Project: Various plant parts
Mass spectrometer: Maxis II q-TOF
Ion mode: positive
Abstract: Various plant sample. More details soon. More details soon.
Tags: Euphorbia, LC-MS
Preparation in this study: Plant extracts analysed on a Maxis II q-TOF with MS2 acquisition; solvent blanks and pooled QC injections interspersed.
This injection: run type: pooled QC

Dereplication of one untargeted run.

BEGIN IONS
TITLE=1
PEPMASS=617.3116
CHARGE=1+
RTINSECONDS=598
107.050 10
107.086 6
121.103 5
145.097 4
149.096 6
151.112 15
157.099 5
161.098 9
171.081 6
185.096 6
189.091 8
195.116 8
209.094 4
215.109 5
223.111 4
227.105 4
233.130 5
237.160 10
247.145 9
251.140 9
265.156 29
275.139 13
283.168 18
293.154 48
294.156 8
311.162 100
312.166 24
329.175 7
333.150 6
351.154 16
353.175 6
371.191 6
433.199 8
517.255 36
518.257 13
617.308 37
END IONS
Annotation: Likely formula C35H46O8 ([M+Na]+, ion C35H46NaO8+). This ion alone may not settle the call. (p = 0.90).
Fragment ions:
- 107.050 C7H7O+
- 107.086 C8H11+
- 149.096 C10H13O+
- 151.112 C10H15O+
- 161.098 C11H13O+
- 171.081 C12H11O+
- 185.096 C13H13O+
- 189.091 C12H13O2+
- 215.109 C14H15O2+
- 275.139 C18H20NaO+
- 617.308 C35H46NaO8+ (precursor)

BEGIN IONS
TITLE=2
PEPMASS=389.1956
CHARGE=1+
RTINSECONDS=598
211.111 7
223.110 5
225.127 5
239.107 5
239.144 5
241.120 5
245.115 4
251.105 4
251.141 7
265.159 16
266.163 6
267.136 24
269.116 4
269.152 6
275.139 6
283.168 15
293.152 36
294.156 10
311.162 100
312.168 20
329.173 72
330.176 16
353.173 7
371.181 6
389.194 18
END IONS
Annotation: Likely formula C22H28O6 ([M+H]+, ion C22H29O6+). Likely class: Prenol lipids. (p = 0.93).
Fragment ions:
- 211.111 C15H15O+
- 223.110 C16H15O+
- 225.127 C16H17O+
- 239.107 C16H15O2+
- 239.144 C17H19O+
- 241.120 C16H17O2+
- 245.115 C15H17O3+
- 251.141 C18H19O+
- 265.159 C19H21O+
- 267.136 C18H19O2+
- 269.116 C17H17O3+
- 269.152 C18H21O2+
- 275.139 C20H19O+
- 283.168 C19H23O2+
- 293.152 C20H21O2+
- 311.162 C20H23O3+
- 329.173 C20H25O4+
- 353.173 C22H25O4+
- 371.181 C22H27O5+
- 389.194 C22H29O6+ (precursor)

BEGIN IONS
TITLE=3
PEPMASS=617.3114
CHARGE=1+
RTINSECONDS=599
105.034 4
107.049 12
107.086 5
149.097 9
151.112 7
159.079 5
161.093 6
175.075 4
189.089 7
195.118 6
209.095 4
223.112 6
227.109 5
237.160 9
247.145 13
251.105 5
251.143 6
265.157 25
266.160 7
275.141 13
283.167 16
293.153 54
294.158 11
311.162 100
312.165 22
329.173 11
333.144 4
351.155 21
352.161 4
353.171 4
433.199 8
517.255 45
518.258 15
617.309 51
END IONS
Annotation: Likely formula C35H46O8 ([M+Na]+, ion C35H46NaO8+). Likely class: Prenol lipids. This ion alone may not settle the call. (p = 0.92).
Fragment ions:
- 105.034 C7H5O+
- 107.049 C7H7O+
- 107.086 C8H11+
- 149.097 C10H13O+
- 151.112 C10H15O+
- 161.093 C9H14NaO+
- 175.075 C11H11O2+
- 195.118 C15H15+
- 223.112 C16H15O+
- 617.309 C35H46NaO8+ (precursor)

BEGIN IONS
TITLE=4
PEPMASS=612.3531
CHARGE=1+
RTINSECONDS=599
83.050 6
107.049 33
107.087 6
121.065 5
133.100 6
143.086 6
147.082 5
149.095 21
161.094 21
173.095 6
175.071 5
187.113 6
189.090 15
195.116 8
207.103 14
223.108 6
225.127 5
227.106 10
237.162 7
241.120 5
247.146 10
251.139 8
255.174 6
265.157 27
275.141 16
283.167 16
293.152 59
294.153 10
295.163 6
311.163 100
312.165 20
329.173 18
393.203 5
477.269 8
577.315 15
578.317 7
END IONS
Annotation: Likely formula C35H46O8 ([M+NH4]+, ion C35H50NO8+). Likely class: Prenol lipids. (p = 0.98).
Fragment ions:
- 83.050 C5H7O+
- 107.049 C7H7O+
- 107.087 C8H11+
- 121.065 C8H9O+
- 133.100 C10H13+
- 143.086 C11H11+
- 147.082 C10H11O+
- 149.095 C10H13O+
- 161.094 C11H13O+
- 173.095 C12H13O+
- 187.113 C13H15O+
- 189.090 C12H13O2+
- 195.116 C15H15+
- 207.103 C12H15O3+
- 225.127 C16H17O+
- 227.106 C15H15O2+
- 237.162 C18H21+
- 241.120 C16H17O2+
- 247.146 C19H19+
- 255.174 C18H23O+
- 265.157 C19H21O+
- 275.141 C20H19O+
- 283.167 C19H23O2+
- 293.152 C20H21O2+
- 311.163 C20H23O3+
- 329.173 C20H25O4+
- 393.203 C25H29O4+
- 577.315 C35H45O7+

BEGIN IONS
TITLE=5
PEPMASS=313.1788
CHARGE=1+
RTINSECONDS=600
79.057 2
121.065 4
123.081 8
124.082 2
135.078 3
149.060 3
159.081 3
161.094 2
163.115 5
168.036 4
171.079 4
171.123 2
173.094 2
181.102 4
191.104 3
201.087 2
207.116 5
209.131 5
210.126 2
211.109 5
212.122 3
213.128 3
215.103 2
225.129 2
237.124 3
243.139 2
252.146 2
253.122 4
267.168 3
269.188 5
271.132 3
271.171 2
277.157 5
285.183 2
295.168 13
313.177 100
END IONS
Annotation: The ion is C20H25O3+. May be an in-source fragment. (p = 0.92).
Fragment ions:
- 121.065 C8H9O+
- 123.081 C8H11O+
- 149.060 C9H9O2+
- 159.081 C11H11O+
- 161.094 C11H13O+
- 171.079 C12H11O+
- 173.094 C12H13O+
- 181.102 C14H13+
- 207.116 C16H15+
- 209.131 C16H17+
- 211.109 C15H15O+
- 213.128 C15H17O+
- 225.129 C16H17O+
- 243.139 C16H19O2+
- 253.122 C17H17O2+
- 269.188 C19H25O+
- 271.132 C17H19O3+
- 271.171 C18H23O2+
- 277.157 C20H21O+
- 285.183 C19H25O2+
- 295.168 C20H23O2+
- 313.177 C20H25O3+ (precursor)

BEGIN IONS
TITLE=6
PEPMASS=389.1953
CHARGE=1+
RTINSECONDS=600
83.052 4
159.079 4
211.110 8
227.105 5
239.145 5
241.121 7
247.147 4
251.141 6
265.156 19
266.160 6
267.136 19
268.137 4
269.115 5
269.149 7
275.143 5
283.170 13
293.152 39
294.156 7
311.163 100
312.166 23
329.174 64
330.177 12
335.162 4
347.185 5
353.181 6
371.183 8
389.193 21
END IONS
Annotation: Likely formula C22H28O6 ([M+H]+, ion C22H29O6+). Likely class: Prenol lipids. (p = 0.92).
Fragment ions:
- 159.079 C11H11O+
- 211.110 C15H15O+
- 227.105 C15H15O2+
- 239.145 C17H19O+
- 241.121 C16H17O2+
- 247.147 C19H19+
- 251.141 C18H19O+
- 265.156 C19H21O+
- 267.136 C18H19O2+
- 269.115 C17H17O3+
- 275.143 C20H19O+
- 283.170 C19H23O2+
- 293.152 C20H21O2+
- 311.163 C20H23O3+
- 329.174 C20H25O4+
- 335.162 C22H23O3+
- 347.185 C20H27O5+
- 371.183 C22H27O5+
- 389.193 C22H29O6+ (precursor)

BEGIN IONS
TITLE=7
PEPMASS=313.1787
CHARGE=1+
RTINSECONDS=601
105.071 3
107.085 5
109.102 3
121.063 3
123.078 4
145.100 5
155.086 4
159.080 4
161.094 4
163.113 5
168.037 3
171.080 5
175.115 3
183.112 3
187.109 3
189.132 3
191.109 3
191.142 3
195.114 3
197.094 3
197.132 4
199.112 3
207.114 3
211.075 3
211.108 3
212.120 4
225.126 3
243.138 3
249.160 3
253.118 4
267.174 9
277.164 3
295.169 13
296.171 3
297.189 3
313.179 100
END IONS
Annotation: The ion is C20H25O3+. May be an in-source fragment. (p = 0.96).
Fragment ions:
- 105.071 C8H9+
- 107.085 C8H11+
- 109.102 C8H13+
- 121.063 C8H9O+
- 145.100 C11H13+
- 155.086 C12H11+
- 159.080 C11H11O+
- 161.094 C11H13O+
- 163.113 C11H15O+
- 171.080 C12H11O+
- 191.142 C13H19O+
- 195.114 C15H15+
- 197.094 C14H13O+
- 197.132 C15H17+
- 199.112 C14H15O+
- 211.075 C14H11O2+
- 225.126 C16H17O+
- 243.138 C16H19O2+
- 267.174 C19H23O+
- 295.169 C20H23O2+
- 313.179 C20H25O3+ (precursor)

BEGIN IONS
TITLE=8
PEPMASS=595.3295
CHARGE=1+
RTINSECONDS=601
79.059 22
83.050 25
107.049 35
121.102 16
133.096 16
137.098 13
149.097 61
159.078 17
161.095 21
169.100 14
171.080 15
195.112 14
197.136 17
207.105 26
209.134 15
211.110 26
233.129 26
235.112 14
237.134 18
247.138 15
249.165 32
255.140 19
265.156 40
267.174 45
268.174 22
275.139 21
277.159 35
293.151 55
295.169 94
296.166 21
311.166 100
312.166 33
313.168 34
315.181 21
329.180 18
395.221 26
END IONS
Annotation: The ion is C35H47O8+. This ion alone may not settle the call. (p = 0.92).
Fragment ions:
- 83.050 C5H7O+
- 107.049 C7H7O+
- 121.102 C9H13+
- 149.097 C10H13O+
- 161.095 C11H13O+
- 169.100 C13H13+
- 171.080 C12H11O+
- 209.134 C16H17+
- 211.110 C15H15O+
- 235.112 C17H15O+
- 237.134 C10H21O6+
- 249.165 C19H21+
- 265.156 C19H21O+
- 267.174 C19H23O+
- 275.139 C20H19O+
- 277.159 C20H21O+
- 293.151 C20H21O2+
- 295.169 C20H23O2+
- 315.181 C16H27O6+
- 395.221 C25H31O4+

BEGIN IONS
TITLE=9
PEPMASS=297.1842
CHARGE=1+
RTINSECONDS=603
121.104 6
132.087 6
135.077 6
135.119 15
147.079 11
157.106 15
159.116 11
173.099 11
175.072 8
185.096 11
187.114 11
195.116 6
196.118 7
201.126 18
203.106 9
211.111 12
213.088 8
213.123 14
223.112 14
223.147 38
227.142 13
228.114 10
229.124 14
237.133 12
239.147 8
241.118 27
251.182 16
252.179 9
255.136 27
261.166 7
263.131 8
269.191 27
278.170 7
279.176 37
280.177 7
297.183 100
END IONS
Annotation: The ion is C20H25O2+. (p = 1.00).
Fragment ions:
- 147.079 C10H11O+
- 159.116 C12H15+
- 185.096 C13H13O+
- 195.116 C15H15+
- 201.126 C14H17O+
- 203.106 C13H15O2+
- 211.111 C15H15O+
- 223.112 C16H15O+
- 223.147 C17H19+
- 227.142 C16H19O+
- 229.124 C15H17O2+
- 255.136 C17H19O2+
- 261.166 C20H21+
- 269.191 C19H25O+
- 279.176 C20H23O+
- 297.183 C20H25O2+ (precursor)

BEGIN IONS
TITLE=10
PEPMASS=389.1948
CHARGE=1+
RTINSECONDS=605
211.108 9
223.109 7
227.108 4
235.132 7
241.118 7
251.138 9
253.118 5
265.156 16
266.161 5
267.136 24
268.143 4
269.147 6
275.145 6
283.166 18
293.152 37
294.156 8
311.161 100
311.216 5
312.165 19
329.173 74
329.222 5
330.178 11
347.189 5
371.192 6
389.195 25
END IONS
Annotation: Likely formula C22H28O6 ([M+H]+, ion C22H29O6+). Likely class: Prenol lipids. (p = 0.91).
Fragment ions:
- 223.109 C16H15O+
- 227.108 C15H15O2+
- 235.132 C14H19O3+
- 265.156 C19H21O+
- 267.136 C18H19O2+
- 275.145 C20H19O+
- 283.166 C19H23O2+
- 293.152 C20H21O2+
- 311.161 C20H23O3+
- 329.173 C20H25O4+
- 389.195 C22H29O6+ (precursor)

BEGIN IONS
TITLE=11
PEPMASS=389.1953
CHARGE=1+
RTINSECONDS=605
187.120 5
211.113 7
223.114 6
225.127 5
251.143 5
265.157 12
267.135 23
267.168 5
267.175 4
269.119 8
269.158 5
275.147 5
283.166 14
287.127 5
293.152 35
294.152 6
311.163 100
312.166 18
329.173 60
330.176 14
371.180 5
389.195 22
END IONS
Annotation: Likely formula C22H28O6 ([M+H]+, ion C22H29O6+). Likely class: Prenol lipids. (p = 0.92).
Fragment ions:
- 211.113 C15H15O+
- 223.114 C16H15O+
- 225.127 C16H17O+
- 251.143 C18H19O+
- 265.157 C19H21O+
- 267.135 C18H19O2+
- 267.175 C19H23O+
- 269.119 C17H17O3+
- 275.147 C13H23O6+
- 283.166 C19H23O2+
- 287.127 C17H19O4+
- 293.152 C20H21O2+
- 311.163 C20H23O3+
- 329.173 C20H25O4+
- 389.195 C22H29O6+ (precursor)

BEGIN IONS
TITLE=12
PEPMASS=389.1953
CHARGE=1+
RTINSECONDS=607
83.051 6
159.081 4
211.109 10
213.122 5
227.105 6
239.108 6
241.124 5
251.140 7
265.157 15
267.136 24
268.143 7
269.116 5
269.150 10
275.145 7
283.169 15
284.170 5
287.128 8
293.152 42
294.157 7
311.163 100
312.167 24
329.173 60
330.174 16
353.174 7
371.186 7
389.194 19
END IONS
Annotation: Likely formula C22H28O6 ([M+H]+, ion C22H29O6+). Likely class: Prenol lipids. (p = 0.92).
Fragment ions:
- 83.051 C5H7O+
- 159.081 C11H11O+
- 211.109 C15H15O+
- 227.105 C15H15O2+
- 239.108 C16H15O2+
- 241.124 C16H17O2+
- 251.140 C18H19O+
- 265.157 C19H21O+
- 267.136 C18H19O2+
- 269.116 C17H17O3+
- 269.150 C18H21O2+
- 275.145 C20H19O+
- 283.169 C19H23O2+
- 287.128 C17H19O4+
- 293.152 C20H21O2+
- 311.163 C20H23O3+
- 329.173 C20H25O4+
- 353.174 C22H25O4+
- 371.186 C22H27O5+
- 389.194 C22H29O6+ (precursor)

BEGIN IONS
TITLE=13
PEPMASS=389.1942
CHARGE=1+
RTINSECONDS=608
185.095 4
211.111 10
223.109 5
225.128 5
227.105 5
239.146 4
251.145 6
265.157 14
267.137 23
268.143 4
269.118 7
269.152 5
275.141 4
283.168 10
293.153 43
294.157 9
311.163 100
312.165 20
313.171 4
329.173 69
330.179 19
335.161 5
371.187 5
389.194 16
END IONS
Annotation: Likely formula C22H28O6 ([M+H]+, ion C22H29O6+). Likely class: Prenol lipids. (p = 0.92).
Fragment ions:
- 185.095 C13H13O+
- 211.111 C15H15O+
- 223.109 C16H15O+
- 225.128 C16H17O+
- 227.105 C15H15O2+
- 239.146 C10H23O6+
- 251.145 C18H19O+
- 265.157 C19H21O+
- 267.137 C18H19O2+
- 269.118 C17H17O3+
- 269.152 C18H21O2+
- 275.141 C20H19O+
- 283.168 C19H23O2+
- 293.153 C20H21O2+
- 311.163 C20H23O3+
- 329.173 C20H25O4+
- 335.161 C22H23O3+
- 371.187 C22H27O5+
- 389.194 C22H29O6+ (precursor)

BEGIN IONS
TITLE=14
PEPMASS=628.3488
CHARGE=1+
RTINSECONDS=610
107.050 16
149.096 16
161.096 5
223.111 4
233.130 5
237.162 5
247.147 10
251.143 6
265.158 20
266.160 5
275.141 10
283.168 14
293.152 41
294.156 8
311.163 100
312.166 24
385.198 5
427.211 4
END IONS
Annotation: Likely formula C35H46O9 ([M+NH4]+, ion C35H50NO9+). Likely class: Prenol lipids. (p = 1.00).
Fragment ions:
- 107.050 C7H7O+
- 149.096 C10H13O+
- 161.096 C11H13O+
- 223.111 C16H15O+
- 233.130 C18H17+
- 237.162 C18H21+
- 247.147 C19H19+
- 251.143 C18H19O+
- 265.158 C19H21O+
- 275.141 C20H19O+
- 283.168 C19H23O2+
- 293.152 C20H21O2+
- 311.163 C20H23O3+
- 385.198 C23H29O5+
- 427.211 C25H31O6+

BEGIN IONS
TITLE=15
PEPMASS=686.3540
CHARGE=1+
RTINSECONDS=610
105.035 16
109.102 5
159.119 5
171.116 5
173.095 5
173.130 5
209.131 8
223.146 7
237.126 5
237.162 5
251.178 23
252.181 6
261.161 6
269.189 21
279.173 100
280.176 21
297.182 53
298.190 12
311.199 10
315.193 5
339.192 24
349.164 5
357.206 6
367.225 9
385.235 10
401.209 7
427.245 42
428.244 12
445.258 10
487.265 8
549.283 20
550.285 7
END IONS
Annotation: Likely formula C37H48O11 ([M+NH4]+, ion C37H52NO11+). (p = 0.99).
Fragment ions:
- 105.035 C7H5O+
- 109.102 C8H13+
- 171.116 C13H15+
- 173.095 C12H13O+
- 209.131 C16H17+
- 223.146 C17H19+
- 237.126 C17H17O+
- 237.162 C18H21+
- 251.178 C19H23+
- 261.161 C20H21+
- 269.189 C19H25O+
- 279.173 C20H23O+
- 297.182 C20H25O2+
- 311.199 C21H27O2+
- 315.193 C20H27O3+
- 339.192 C22H27O3+
- 349.164 C19H25O6+
- 357.206 C22H29O4+
- 367.225 C24H31O3+
- 385.235 C24H33O4+
- 401.209 C27H29O3+
- 427.245 C26H35O5+
- 487.265 C28H39O7+
- 549.283 C33H41O7+

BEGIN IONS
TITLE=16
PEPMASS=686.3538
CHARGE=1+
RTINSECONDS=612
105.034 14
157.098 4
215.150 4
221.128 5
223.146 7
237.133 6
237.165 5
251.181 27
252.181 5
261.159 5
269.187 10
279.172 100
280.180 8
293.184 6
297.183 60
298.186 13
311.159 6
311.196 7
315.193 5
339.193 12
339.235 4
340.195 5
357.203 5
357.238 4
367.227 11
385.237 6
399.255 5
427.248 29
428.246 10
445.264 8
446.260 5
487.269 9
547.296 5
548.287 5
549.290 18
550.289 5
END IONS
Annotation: Likely formula C37H48O11 ([M+NH4]+, ion C37H52NO11+). (p = 0.97).
Fragment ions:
- 105.034 C7H5O+
- 223.146 C17H19+
- 237.133 C10H21O6+
- 237.165 C18H21+
- 251.181 C19H23+
- 269.187 C19H25O+
- 279.172 C20H23O+
- 297.183 C20H25O2+
- 311.196 C21H27O2+
- 315.193 C20H27O3+
- 339.193 C22H27O3+
- 357.203 C22H29O4+
- 357.238 C23H33O3+
- 367.227 C24H31O3+
- 385.237 C24H33O4+
- 445.264 C19H41O11+
- 446.260 C18H40NO11+
- 487.269 C28H39O7+
- 548.287 C29H42NO9+
- 550.289 C36H40NO4+

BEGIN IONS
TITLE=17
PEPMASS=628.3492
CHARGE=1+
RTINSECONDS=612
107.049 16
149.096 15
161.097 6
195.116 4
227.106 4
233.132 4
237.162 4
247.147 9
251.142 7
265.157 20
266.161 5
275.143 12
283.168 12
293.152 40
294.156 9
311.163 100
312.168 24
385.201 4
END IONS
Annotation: Likely formula C35H46O9 ([M+NH4]+, ion C35H50NO9+). Likely class: Prenol lipids. (p = 1.00).
Fragment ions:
- 107.049 C7H7O+
- 149.096 C10H13O+
- 161.097 C11H13O+
- 195.116 C15H15+
- 227.106 C15H15O2+
- 233.132 C18H17+
- 237.162 C18H21+
- 247.147 C19H19+
- 251.142 C18H19O+
- 265.157 C19H21O+
- 275.143 C20H19O+
- 283.168 C19H23O2+
- 293.152 C20H21O2+
- 311.163 C20H23O3+
- 385.201 C23H29O5+

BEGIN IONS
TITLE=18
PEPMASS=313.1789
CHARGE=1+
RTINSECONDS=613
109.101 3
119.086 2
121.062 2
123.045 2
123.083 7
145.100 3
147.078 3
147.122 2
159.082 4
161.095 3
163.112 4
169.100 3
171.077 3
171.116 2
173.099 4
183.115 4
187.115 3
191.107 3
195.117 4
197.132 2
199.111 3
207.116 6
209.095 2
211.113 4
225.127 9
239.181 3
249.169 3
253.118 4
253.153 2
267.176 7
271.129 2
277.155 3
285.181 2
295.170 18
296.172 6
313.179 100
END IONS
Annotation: Best ion formula, uncertain: C20H25O3+. (p = 0.76).
Fragment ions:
- 109.101 C8H13+
- 119.086 C9H11+
- 123.045 C7H7O2+
- 145.100 C11H13+
- 147.078 C10H11O+
- 161.095 C11H13O+
- 163.112 C11H15O+
- 169.100 C13H13+
- 171.116 C13H15+
- 183.115 C14H15+
- 191.107 C12H15O2+
- 195.117 C15H15+
- 197.132 C15H17+
- 199.111 C14H15O+
- 207.116 C16H15+
- 209.095 C15H13O+
- 211.113 C15H15O+
- 225.127 C16H17O+
- 239.181 C18H23+
- 267.176 C19H23O+
- 271.129 C17H19O3+
- 277.155 C20H21O+
- 285.181 C19H25O2+
- 295.170 C20H23O2+
- 313.179 C20H25O3+ (precursor)
